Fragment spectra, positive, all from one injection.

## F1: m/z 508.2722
strong (>30%): 332.204 [C20H30NOS+] 320.168 [C18H26NO2S+] 194.100 [C11H16NS+] 178.068 [C10H12NS+] 168.048 166.068 [C9H12NS+] 164.053 [C9H10NS+] 152.053 [C8H10NS+] 140.053 112.022 [C5H6NS+] 81.070 [C6H9+] 71.049 [C4H7O+]
medium (5-30%): 302.157 [C18H24NOS+] 204.084 192.084 165.060 [C9H11NS+•] 126.037 [C6H8NS+] 125.096 [C8H13O+] 123.026 [C7H7S+] 121.101 [C9H13+] 113.060 [C6H9O2+] 111.026 [C6H7S+] 109.101 [C8H13+] 107.086 [C8H11+] 99.080 [C6H11O+] 95.086 [C7H11+] 93.070 [C7H9+] 69.070 [C5H9+]
[M+H]+ of C27H41NO6S. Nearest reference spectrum Epothilone B, CC(=Cc1csc(C)n1)C1CC2OC2(C)CCCC(C)C(O)C(C)C(=O)C(C)(C)C(O)CC(=O)O1; the fit is partial, so an isomer is as likely. Compound class: Phenylpropanoids and polyketides / Macrolides and analogues. tR 5.7 min.

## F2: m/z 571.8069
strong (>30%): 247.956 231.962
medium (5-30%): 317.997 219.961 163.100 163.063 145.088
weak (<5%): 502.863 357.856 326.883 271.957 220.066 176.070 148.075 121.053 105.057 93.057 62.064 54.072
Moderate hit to Iopanoic acid, CCC(Cc1c(I)cc(I)c(N)c1I)C(=O)O; C11H12I3NO2 as [M+H]+. The formula is firmer than the structure. Belongs to Phenylpropanoids and polyketides > Phenylpropanoic acids. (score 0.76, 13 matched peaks). tR 5.9 min.

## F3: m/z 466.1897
strong (>30%): 184.016
medium (5-30%): 168.992 140.997 122.096 [C8H12N+] 96.081 [C6H10N+]
weak (<5%): 187.003 156.021 154.005 144.021 128.026 126.010 125.039 108.081 95.073 94.065 [C6H8N+] 93.057 92.049 90.034 [C6H4N+] 80.049
Neutral formula C23H29ClFN3O4 ([M+H]+); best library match Cisapride, SMILES c1cc(OCCCN2CCC(NC(=O)c3cc(Cl)c(N)cc3OC)C(OC)C2)ccc1F. Class: Benzene and substituted derivatives. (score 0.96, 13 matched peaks). tR 6.1 min.

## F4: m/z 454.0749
strong (>30%): 257.048 256.039 [C12H9F3NS+ (piece *Cc1sc(-c2ccc(C(F)(F)F)cc2)nc1C)] 188.053
weak (<5%): 220.079 85.011 [C4H5S+] 79.069 70.995 [C3H3S+]
C21H18F3NO3S2, [M+H]+, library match (level 2). SMILES FC(F)(F)c1ccc(-c2nc(C)c(CSc3ccc(OCC(=O)O)c(C)c3)s2)cc1. Class: Benzenoids > Benzene and substituted derivatives. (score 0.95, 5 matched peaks). tR 6.2 min.

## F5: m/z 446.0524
strong (>30%): 194.980 [C9H8Br+ (piece *CC=Cc1ccc(Br)cc1)] 116.062 [C9H8+•]
weak (<5%): 444.499 297.349 220.075 115.055 66.012
C20H20BrN3O2S, seen as [M+H]+; assigned to O=S(=O)(NCCNCC=Cc1ccc(Br)cc1)c1cccc2cnccc12. Class: Isoquinolines and derivatives. Estimated probability 0.90. tR 6.4 min.
Candidates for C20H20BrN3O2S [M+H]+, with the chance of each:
- O=S(=O)(NCCNCC=Cc1ccc(Br)cc1)c1cccc2cnccc12 90%
- none of these 10%

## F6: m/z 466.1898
strong (>30%): 184.016
medium (5-30%): 187.003 140.998 96.081 [C6H10N+]
weak (<5%): 290.227 245.225 224.995 220.076 218.744 212.238 168.992 163.141 156.021 154.005 144.021 122.096 [C8H12N+] 95.049 94.065 [C6H8N+] 93.057 90.033 [C6H4N+]
Cisapride, C23H29ClFN3O4, [M+H]+, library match (level 2). SMILES COc1cc(N)c(Cl)cc1C(=O)NC1CCN(CCCOc2ccc(F)cc2)CC1OC. (Benzenoids > Benzene and substituted derivatives). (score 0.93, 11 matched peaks). tR 6.9 min.

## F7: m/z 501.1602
strong (>30%): 151.031 [C9H8Cl+ (piece *CC=Cc1ccc(Cl)cc1)] 116.062 [C9H8+•] 115.054 [C9H7+]
medium (5-30%): 180.057 [C10H11ClN+ (piece *N(C)CC=Cc1ccc(Cl)cc1)] 143.060 [C9H7N2+] 125.015 [C7H6Cl+ chlorobenzyl] 120.081 [C8H10N+] 118.065 117.057
weak (<5%): 210.091 [C14H12NO+] 149.084 [C6H14ClN2+] 149.015 [C9H6Cl+] 148.075 [C9H10NO+] 147.091 [C9H11N2+] 133.065 [C9H9O+] 132.081 [C9H10N+] 130.065 [C9H8N+] 121.052 [C4H10ClN2+] 119.073 116.082 108.044 106.065 [C7H8N+] 91.054 [C7H7+ benzyl/tropylium]
C26H29ClN2O4S, [M+H]+, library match (level 2). SMILES COc1ccc(S(=O)(=O)N(CCO)c2ccccc2CN(C)CC=Cc2ccc(Cl)cc2)cc1. (Benzenoids > Benzene and substituted derivatives). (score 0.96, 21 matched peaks). tR 7.2 min.

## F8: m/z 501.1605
strong (>30%): 151.031 [C9H8Cl+ (piece *CC=Cc1ccc(Cl)cc1)] 116.062 [C9H8+•] 115.054 [C9H7+]
medium (5-30%): 210.091 [C14H12NO+] 180.057 [C10H11ClN+ (piece *N(C)CC=Cc1ccc(Cl)cc1)] 143.060 [C9H7N2+] 125.015 [C7H6Cl+ chlorobenzyl] 120.081 [C8H10N+] 118.065 117.057
weak (<5%): 215.142 215.116 149.083 [C6H14ClN2+] 149.015 [C9H6Cl+] 148.075 [C9H10NO+] 147.091 [C9H11N2+] 133.065 [C9H9O+] 132.081 [C9H10N+] 130.065 [C9H8N+] 121.052 [C4H10ClN2+] 119.073 108.044 106.065 [C7H8N+] 91.054 [C7H7+ benzyl/tropylium]
[M+H]+ of C26H29ClN2O4S; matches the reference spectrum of COc1ccc(S(=O)(=O)N(CCO)c2ccccc2CN(C)CC=Cc2ccc(Cl)cc2)cc1. Class: Benzenoids / Benzene and substituted derivatives. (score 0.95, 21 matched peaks). tR 8.2 min.

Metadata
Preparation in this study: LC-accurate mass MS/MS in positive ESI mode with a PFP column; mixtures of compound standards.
Run type: standard
Method: positive ESI, PFP column
Material: mixture of reference compounds (metabolites and exposome chemicals)
Dataset: 2022 CASMI Contest - Raw Data
